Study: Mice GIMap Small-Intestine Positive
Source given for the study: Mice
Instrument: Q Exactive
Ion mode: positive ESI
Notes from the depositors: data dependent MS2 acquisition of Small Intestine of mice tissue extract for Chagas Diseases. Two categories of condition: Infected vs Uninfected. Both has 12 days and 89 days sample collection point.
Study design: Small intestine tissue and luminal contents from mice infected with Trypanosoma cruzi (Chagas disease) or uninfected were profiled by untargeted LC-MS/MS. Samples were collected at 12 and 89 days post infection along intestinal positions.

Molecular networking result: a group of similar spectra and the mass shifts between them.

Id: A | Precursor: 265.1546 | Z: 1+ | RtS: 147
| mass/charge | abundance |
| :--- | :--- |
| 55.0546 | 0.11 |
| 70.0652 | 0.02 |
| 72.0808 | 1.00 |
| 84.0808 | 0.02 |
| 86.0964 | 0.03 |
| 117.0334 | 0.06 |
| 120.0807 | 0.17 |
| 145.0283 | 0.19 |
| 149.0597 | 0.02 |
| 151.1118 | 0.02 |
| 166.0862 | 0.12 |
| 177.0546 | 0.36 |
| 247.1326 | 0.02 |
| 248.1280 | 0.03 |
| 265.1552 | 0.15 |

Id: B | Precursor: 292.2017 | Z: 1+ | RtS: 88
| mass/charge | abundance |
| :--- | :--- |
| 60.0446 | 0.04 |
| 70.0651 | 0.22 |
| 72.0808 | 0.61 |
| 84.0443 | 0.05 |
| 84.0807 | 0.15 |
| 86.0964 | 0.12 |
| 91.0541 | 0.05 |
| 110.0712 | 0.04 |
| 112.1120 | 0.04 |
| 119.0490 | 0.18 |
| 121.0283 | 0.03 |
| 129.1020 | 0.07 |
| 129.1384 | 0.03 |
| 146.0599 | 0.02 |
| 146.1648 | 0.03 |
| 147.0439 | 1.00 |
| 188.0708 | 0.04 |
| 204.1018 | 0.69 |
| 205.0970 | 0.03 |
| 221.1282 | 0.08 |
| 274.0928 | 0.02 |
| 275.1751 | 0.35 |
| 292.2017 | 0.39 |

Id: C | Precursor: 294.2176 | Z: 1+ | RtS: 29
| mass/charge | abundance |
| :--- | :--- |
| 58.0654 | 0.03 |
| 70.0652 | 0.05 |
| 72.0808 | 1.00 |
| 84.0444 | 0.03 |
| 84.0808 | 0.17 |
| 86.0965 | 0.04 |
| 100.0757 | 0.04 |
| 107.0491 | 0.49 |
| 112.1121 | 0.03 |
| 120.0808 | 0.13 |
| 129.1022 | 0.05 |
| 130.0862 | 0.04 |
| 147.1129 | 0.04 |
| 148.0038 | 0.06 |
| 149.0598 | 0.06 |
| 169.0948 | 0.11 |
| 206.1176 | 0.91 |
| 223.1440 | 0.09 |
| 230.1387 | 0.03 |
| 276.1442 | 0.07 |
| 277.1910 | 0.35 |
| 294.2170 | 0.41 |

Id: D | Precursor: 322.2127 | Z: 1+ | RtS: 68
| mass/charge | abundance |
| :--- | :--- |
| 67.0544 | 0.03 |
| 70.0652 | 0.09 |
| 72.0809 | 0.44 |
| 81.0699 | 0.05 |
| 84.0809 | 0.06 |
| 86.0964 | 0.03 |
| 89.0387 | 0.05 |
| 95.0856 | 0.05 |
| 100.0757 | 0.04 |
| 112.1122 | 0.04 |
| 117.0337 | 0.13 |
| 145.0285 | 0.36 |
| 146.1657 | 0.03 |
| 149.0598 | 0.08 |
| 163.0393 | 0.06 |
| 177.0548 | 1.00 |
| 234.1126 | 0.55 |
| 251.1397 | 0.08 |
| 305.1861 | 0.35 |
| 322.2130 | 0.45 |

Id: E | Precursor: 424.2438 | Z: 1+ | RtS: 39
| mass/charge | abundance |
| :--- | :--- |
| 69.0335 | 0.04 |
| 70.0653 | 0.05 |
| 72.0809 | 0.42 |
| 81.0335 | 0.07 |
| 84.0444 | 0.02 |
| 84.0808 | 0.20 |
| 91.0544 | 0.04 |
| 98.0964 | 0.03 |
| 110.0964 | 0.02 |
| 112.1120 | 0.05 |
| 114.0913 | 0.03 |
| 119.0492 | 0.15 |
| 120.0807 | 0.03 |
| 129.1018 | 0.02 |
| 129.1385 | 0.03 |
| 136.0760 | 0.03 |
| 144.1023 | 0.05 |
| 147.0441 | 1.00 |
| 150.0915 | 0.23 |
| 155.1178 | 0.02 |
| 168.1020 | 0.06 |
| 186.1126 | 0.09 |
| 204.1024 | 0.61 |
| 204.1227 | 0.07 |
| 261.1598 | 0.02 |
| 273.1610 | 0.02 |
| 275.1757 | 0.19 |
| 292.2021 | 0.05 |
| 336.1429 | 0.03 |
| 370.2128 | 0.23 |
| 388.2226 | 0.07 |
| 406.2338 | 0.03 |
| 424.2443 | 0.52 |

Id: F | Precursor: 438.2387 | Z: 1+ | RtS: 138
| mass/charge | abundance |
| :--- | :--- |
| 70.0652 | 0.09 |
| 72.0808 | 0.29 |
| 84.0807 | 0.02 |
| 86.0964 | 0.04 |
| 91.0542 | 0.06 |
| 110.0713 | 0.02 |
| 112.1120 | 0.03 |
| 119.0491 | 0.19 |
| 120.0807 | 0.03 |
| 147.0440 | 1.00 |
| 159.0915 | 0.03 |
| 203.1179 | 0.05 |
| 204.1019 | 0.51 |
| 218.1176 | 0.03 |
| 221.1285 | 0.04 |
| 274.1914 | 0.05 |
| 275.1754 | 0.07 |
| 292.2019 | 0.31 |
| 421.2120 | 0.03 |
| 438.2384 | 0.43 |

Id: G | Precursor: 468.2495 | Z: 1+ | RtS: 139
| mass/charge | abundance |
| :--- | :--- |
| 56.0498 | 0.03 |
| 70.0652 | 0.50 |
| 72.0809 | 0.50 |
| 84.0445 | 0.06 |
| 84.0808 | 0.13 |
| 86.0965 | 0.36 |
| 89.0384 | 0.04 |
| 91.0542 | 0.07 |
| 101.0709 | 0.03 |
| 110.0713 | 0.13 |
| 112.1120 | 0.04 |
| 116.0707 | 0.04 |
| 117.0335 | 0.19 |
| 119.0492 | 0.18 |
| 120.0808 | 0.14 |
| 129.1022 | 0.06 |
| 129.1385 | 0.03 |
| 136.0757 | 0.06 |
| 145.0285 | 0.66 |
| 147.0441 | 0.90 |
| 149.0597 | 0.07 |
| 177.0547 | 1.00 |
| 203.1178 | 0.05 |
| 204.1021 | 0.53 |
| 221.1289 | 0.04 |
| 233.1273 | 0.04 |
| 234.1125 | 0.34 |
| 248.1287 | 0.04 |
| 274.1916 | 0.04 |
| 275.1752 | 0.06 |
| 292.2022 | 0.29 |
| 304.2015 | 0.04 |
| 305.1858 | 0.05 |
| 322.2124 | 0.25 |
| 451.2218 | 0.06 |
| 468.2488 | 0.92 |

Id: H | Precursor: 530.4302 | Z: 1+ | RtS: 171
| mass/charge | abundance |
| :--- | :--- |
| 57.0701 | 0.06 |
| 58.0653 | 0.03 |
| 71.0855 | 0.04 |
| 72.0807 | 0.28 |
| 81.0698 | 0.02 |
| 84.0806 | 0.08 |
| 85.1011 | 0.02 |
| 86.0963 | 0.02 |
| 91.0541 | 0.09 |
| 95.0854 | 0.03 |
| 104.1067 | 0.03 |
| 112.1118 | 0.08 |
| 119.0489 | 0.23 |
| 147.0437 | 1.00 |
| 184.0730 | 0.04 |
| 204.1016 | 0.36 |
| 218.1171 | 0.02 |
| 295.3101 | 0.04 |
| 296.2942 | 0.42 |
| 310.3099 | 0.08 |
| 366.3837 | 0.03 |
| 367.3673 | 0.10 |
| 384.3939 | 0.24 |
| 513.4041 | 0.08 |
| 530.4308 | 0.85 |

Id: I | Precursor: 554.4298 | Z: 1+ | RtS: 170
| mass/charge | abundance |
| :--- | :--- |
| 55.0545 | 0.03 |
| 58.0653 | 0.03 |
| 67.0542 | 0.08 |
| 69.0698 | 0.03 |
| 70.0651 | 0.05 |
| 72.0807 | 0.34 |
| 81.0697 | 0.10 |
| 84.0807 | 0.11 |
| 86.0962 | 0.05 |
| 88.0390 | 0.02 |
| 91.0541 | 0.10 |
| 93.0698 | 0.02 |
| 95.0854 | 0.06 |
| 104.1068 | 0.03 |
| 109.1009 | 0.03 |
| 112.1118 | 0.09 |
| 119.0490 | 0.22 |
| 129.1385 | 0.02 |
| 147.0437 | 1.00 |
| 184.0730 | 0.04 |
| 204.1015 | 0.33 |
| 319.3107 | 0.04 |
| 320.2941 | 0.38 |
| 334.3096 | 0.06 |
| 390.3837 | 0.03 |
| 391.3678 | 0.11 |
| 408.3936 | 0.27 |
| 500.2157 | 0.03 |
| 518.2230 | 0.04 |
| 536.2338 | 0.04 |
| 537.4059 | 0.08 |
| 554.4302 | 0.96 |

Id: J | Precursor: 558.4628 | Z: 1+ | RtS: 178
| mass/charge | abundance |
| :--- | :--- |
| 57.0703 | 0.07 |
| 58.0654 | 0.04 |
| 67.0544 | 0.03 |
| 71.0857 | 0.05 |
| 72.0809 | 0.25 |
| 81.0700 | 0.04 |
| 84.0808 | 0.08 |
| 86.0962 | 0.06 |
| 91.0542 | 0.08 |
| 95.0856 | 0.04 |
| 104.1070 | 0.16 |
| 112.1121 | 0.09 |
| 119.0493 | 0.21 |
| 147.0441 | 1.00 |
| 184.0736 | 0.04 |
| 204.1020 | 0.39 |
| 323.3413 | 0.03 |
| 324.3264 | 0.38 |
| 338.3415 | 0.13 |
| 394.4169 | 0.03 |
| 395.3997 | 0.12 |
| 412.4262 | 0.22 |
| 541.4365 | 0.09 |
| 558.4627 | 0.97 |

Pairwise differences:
F vs B: delta m/z 146.0370, +C9H6O2
G vs F: delta m/z 30.0108, +CH2O
D vs B: delta m/z 30.0111, +CH2O
E vs B: delta m/z 132.0422, +C5H8O4
H vs B: delta m/z 238.2286, +C16H30O
I vs B: delta m/z 262.2281, +C18H30O
C vs B: delta m/z 2.0160, +H2
D vs A: delta m/z 57.0581, +C3H7N
J vs H: delta m/z 28.0326, +C2H4

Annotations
F: [M+H]+ of C25H31N3O4. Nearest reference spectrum Dicoumaroyl Spermidine, O=C(C=Cc1ccc(O)cc1)NCCCCNCCCNC(=O)C=Cc1ccc(O)cc1; the fit is partial, so an isomer is as likely. Compound class: Benzenoids > Benzene and substituted derivatives.
B: C16H26N3O2+; most likely C16H25N3O2 as [M+H]+. No structure assigned.
G: F +CH2O, so C26H33N3O5 as [M+H]+; structure inferred from the neighbour only.
D: C17H28N3O3+; most likely C17H27N3O3 as [M+H]+. No structure assigned.
E: Fragment formulas: 204.1024 C12H14NO2+, 150.0915 C9H12NO+, 147.0441 C9H7O2+, 72.0809 C4H10N+. C21H34N3O6+; most likely C21H33N3O6 as [M+H]+. No structure assigned. (p = 0.77)
H: C32H56N3O3+; most likely C32H55N3O3 as [M+H]+. No structure assigned.
I: Level 4: C34H56N3O3+.
C: Ion formula C16H28N3O2+; adduct and structure open.
A: Ion formula C14H21N2O3+; adduct and structure open. Likely class: Cinnamic acids and derivatives.
J: Peaks explained: 324.3264 C21H42NO+, 204.1020 C12H14NO2+, 147.0441 C9H7O2+. C34H60N3O3+; most likely C34H59N3O3 as [M+H]+. No structure assigned. (p = 0.91)
